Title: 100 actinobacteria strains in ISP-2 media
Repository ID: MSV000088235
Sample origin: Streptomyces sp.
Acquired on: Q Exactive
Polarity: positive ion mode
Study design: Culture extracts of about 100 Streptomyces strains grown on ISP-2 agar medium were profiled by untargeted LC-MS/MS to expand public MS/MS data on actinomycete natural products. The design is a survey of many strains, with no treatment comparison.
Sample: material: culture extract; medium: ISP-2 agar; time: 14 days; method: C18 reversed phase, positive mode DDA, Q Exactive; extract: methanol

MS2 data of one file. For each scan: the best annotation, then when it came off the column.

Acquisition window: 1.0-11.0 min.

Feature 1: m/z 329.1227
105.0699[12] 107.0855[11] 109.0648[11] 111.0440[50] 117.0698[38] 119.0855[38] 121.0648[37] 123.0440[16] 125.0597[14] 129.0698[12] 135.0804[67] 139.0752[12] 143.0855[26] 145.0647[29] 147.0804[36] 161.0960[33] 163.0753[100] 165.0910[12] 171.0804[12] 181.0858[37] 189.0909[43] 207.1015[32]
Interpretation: Ion C15H21O8+, likely [M+H]+ of C15H20O8; structure open. (p = 0.89). Observed at 6.31 min.
Annotated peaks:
  105.0699 C8H9+
  107.0855 C8H11+
  109.0648 C7H9O+
  111.0440 C6H7O2+
  117.0698 C9H9+
  119.0855 C9H11+
  121.0648 C8H9O+
  123.0440 C7H7O2+
  125.0597 C7H9O2+
  129.0698 C10H9+
  135.0804 C9H11O+
  139.0752 C8H11O2+
  143.0855 C11H11+
  145.0647 C10H9O+
  147.0804 C10H11O+
  161.0960 C11H13O+
  163.0753 C10H11O2+
  165.0910 C10H13O2+
  171.0804 C12H11O+
  181.0858 C10H13O3+
  189.0909 C12H13O2+
  207.1015 C12H15O3+

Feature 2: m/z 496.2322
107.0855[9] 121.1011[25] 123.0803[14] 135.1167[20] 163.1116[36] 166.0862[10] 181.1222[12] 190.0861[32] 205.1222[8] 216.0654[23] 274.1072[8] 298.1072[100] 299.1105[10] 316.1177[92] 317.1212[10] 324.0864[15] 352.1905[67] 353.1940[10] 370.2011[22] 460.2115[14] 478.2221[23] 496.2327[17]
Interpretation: The ion is C28H34NO7+. (p = 0.98). Observed at 5.37 min.
Annotated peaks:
  107.0855 C8H11+
  121.1011 C9H13+
  123.0803 C8H11O+
  135.1167 C10H15+
  163.1116 C11H15O+
  166.0862 C9H12NO2+
  181.1222 C11H17O2+
  190.0861 C11H12NO2+
  205.1222 C13H17O2+
  216.0654 C12H10NO3+
  274.1072 C15H16NO4+
  298.1072 C17H16NO4+
  316.1177 C17H18NO5+
  324.0864 C18H14NO5+
  352.1905 C22H26NO3+
  370.2011 C22H28NO4+
  460.2115 C28H30NO5+ (2 H2O lost)
  478.2221 C28H32NO6+ (H2O lost)
  496.2327 C28H34NO7+ (precursor)

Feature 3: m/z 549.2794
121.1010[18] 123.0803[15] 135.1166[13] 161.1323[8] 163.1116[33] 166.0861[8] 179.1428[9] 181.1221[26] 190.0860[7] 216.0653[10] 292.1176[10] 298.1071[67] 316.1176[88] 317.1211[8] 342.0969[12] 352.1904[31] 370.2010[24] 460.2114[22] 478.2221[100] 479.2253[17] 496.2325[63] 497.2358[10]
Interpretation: Ion C28H41N2O9+, likely [M+NH4]+ of C28H37NO9; structure open. (p = 0.97). Observed at 5.14 min.
Annotated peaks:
  121.1010 C9H13+
  123.0803 C8H11O+
  135.1166 C10H15+
  161.1323 C12H17+
  163.1116 C11H15O+
  166.0861 C9H12NO2+
  179.1428 C12H19O+
  181.1221 C11H17O2+
  190.0860 C11H12NO2+
  216.0653 C12H10NO3+
  292.1176 C15H18NO5+
  298.1071 C17H16NO4+
  316.1176 C17H18NO5+
  352.1904 C22H26NO3+
  370.2010 C22H28NO4+
  460.2114 C28H30NO5+ (H11NO4 lost)
  478.2221 C28H32NO6+ (H9NO3 lost)
  496.2325 C28H34NO7+ (2 H2O + NH3 lost)

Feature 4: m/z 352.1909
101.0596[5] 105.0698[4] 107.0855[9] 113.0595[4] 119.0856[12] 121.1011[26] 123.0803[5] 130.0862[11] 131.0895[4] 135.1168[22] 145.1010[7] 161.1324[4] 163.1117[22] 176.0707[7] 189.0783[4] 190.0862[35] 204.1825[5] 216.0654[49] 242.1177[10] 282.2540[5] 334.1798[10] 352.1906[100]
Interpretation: Tentative composition C22H26NO3+. Another ion of the same compound would help confirm this. (p = 0.86). Observed at 5.03 min.
Annotated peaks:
  101.0596 C5H9O2+
  105.0698 C8H9+
  107.0855 C8H11+
  113.0595 C6H9O2+
  119.0856 C9H11+
  121.1011 C9H13+
  123.0803 C8H11O+
  130.0862 C6H12NO2+
  135.1168 C10H15+
  145.1010 C11H13+
  161.1324 C12H17+
  163.1117 C11H15O+
  176.0707 C10H10NO2+
  190.0862 C11H12NO2+
  216.0654 C12H10NO3+
  242.1177 C15H16NO2+
  334.1798 C22H24NO2+ (H2O lost)
  352.1906 C22H26NO3+ (precursor)

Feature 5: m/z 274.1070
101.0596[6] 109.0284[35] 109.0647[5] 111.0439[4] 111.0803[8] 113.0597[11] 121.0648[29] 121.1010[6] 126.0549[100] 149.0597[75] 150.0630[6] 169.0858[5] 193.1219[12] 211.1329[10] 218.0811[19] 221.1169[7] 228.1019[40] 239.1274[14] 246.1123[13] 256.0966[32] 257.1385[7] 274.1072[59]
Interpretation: The ion is C15H16NO4+. (p = 0.99). Observed at 5.07 min.
Annotated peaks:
  101.0596 C5H9O2+
  109.0284 C6H5O2+
  109.0647 C7H9O+
  111.0439 C6H7O2+
  111.0803 C7H11O+
  113.0597 C6H9O2+
  121.0648 C8H9O+
  121.1010 C9H13+
  126.0549 C6H8NO2+
  149.0597 C9H9O2+
  169.0858 C9H13O3+
  218.0811 C12H12NO3+ (C3H4O lost)
  228.1019 C14H14NO2+ (CH2O2 lost)
  246.1123 C14H16NO3+ (CO lost)
  256.0966 C15H14NO3+ (H2O lost)
  274.1072 C15H16NO4+ (precursor)

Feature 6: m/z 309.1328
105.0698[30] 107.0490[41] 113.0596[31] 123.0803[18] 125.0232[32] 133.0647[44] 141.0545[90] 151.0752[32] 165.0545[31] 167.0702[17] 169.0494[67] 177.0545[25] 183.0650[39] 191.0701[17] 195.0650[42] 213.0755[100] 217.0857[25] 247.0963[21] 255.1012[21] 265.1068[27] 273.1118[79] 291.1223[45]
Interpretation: Tentative composition C16H21O6+. (p = 0.64). Observed at 5.34 min.
Annotated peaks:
  105.0698 C8H9+
  107.0490 C7H7O+
  113.0596 C6H9O2+
  123.0803 C8H11O+
  125.0232 C6H5O3+
  133.0647 C9H9O+
  141.0545 C7H9O3+
  151.0752 C9H11O2+
  165.0545 C9H9O3+
  167.0702 C9H11O3+
  169.0494 C8H9O4+
  177.0545 C10H9O3+
  183.0650 C9H11O4+
  191.0701 C11H11O3+
  195.0650 C10H11O4+
  213.0755 C10H13O5+ (C6H8O lost)
  217.0857 C13H13O3+ (C3H8O3 lost)
  247.0963 C14H15O4+ (C2H6O2 lost)
  255.1012 C16H15O3+ (3 H2O lost)
  265.1068 C14H17O5+ (C2H4O lost)
  273.1118 C16H17O4+ (2 H2O lost)
  291.1223 C16H19O5+ (H2O lost)

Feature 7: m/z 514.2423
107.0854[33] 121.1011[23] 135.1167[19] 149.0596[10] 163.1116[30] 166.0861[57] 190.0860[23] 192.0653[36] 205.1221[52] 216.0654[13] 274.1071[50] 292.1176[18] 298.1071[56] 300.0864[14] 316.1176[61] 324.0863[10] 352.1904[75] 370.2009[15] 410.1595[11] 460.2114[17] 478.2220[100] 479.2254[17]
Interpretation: Ion C28H36NO8+, likely [M+H]+ of C28H35NO8; structure open. (p = 0.94). Observed at 5.77 min.
Chance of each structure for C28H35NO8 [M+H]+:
  CCC1C=CC(O)C(C)OC(=O)C(C)=CCC(=O)Nc2cc(O)cc3c2OC2(CC1)CC(=O)C(C)C3O2 (10%)
  CCC1C=CC(C(C)O)OC(=O)C(C)=CCC(=O)Nc2cc(O)cc3c2OC2(CC1)CC(=O)C(C)C3O2 (4%)
  not listed (86%)
Annotated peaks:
  107.0854 C8H11+
  121.1011 C9H13+
  135.1167 C10H15+
  149.0596 C9H9O2+
  163.1116 C11H15O+
  166.0861 C9H12NO2+
  190.0860 C11H12NO2+
  192.0653 C10H10NO3+
  205.1221 C13H17O2+
  216.0654 C12H10NO3+
  274.1071 C15H16NO4+
  292.1176 C15H18NO5+
  298.1071 C17H16NO4+
  300.0864 C16H14NO5+
  316.1176 C17H18NO5+
  324.0863 C18H14NO5+
  352.1904 C22H26NO3+
  370.2009 C22H28NO4+
  410.1595 C23H24NO6+
  460.2114 C28H30NO5+ (3 H2O lost)
  478.2220 C28H32NO6+ (2 H2O lost)

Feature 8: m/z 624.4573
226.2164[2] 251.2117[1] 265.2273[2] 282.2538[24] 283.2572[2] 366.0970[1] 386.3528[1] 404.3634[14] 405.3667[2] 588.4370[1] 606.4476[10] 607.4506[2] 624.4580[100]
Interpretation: C34H62N3O7+ fits the precursor and fragments; [M+H]+ of C34H61N3O7. Structure not assigned. Observed at 5.32 min.
Annotated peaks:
  226.2164 C14H28NO+
  265.2273 C16H29N2O+
  282.2538 C16H32N3O+
  404.3634 C25H46N3O+
  606.4476 C34H60N3O6+ (H2O lost)
  624.4580 C34H62N3O7+ (precursor)

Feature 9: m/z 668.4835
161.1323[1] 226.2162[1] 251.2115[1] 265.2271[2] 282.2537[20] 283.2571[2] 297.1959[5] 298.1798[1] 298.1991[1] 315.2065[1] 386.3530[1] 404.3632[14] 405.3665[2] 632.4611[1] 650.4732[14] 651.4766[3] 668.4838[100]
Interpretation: Formula C36H65N3O8 ([M+H]+), rings plus double bonds: 6. No structure assigned. Observed at 5.25 min.
Annotated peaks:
  161.1323 C12H17+
  226.2162 C14H28NO+
  265.2271 C16H29N2O+
  282.2537 C16H32N3O+
  297.1959 C19H25N2O+
  315.2065 C19H27N2O2+
  404.3632 C25H46N3O+
  650.4732 C36H64N3O7+ (H2O lost)
  668.4838 C36H66N3O8+ (precursor)

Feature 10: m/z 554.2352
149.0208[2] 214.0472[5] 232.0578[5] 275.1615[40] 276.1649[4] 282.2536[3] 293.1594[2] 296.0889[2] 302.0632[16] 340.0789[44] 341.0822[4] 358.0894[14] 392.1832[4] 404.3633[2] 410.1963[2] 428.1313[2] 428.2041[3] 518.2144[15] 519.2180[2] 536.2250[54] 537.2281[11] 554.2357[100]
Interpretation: Ion C28H37NNaO9+, likely [M+Na]+ of C28H37NO9; structure open. (p = 0.98). Observed at 5.14 min.
Annotated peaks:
  149.0208 C6H6NaO3+
  214.0472 C10H9NNaO3+
  232.0578 C10H11NNaO4+
  275.1615 C15H24NaO3+
  302.0632 C13H13NNaO6+
  340.0789 C16H15NNaO6+
  358.0894 C16H17NNaO7+
  392.1832 C22H27NNaO4+
  428.2041 C22H31NNaO6+
  536.2250 C28H35NNaO8+ (H2O lost)
  554.2357 C28H37NNaO9+ (precursor)

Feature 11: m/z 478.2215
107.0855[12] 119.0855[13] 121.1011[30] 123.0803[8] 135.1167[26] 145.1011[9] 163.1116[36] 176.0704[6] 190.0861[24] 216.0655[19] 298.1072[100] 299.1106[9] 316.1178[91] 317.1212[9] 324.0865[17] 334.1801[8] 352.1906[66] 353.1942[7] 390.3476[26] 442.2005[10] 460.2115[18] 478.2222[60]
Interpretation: The ion is C28H32NO6+. (p = 0.97). Observed at 5.38 min.
Annotated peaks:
  107.0855 C8H11+
  119.0855 C9H11+
  121.1011 C9H13+
  123.0803 C8H11O+
  135.1167 C10H15+
  145.1011 C11H13+
  163.1116 C11H15O+
  176.0704 C10H10NO2+
  190.0861 C11H12NO2+
  216.0655 C12H10NO3+
  298.1072 C17H16NO4+
  316.1178 C17H18NO5+
  324.0865 C18H14NO5+
  334.1801 C22H24NO2+
  352.1906 C22H26NO3+
  442.2005 C28H28NO4+ (2 H2O lost)
  460.2115 C28H30NO5+ (H2O lost)
  478.2222 C28H32NO6+ (precursor)

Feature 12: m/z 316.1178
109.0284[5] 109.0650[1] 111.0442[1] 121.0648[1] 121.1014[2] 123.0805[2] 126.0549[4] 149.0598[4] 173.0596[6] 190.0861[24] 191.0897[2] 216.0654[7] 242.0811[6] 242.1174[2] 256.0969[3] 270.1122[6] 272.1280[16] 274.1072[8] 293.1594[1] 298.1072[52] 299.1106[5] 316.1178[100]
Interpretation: The ion is C17H18NO5+. (p = 1.00). Observed at 5.06 min.
Annotated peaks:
  109.0284 C6H5O2+
  126.0549 C6H8NO2+
  149.0598 C9H9O2+
  173.0596 C11H9O2+
  190.0861 C11H12NO2+
  216.0654 C12H10NO3+
  242.0811 C14H12NO3+ (C3H6O2 lost)
  242.1174 C15H16NO2+ (C2H2O3 lost)
  256.0969 C15H14NO3+ (C2H4O2 lost)
  270.1122 C16H16NO3+ (CH2O2 lost)
  272.1280 C16H18NO3+ (CO2 lost)
  274.1072 C15H16NO4+ (C2H2O lost)
  298.1072 C17H16NO4+ (H2O lost)
  316.1178 C17H18NO5+ (precursor)

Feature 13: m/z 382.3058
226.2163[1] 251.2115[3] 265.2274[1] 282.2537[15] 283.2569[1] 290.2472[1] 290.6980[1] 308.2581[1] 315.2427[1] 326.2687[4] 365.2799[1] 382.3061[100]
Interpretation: Ion C21H40N3O3+, likely [M+H]+ of C21H39N3O3; structure open. (p = 0.87). Observed at 5.26 min.
Annotated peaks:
  226.2163 C14H28NO+
  251.2115 C15H27N2O+
  282.2537 C16H32N3O+
  290.2472 C19H32NO+ (C2H8N2O2 lost)
  308.2581 C19H34NO2+ (C2H6N2O lost)
  315.2427 C20H31N2O+ (CH9NO2 lost)
  326.2687 C19H36NO3+ (C2H4N2 lost)
  365.2799 C21H37N2O3+ (NH3 lost)
  382.3061 C21H40N3O3+ (precursor)
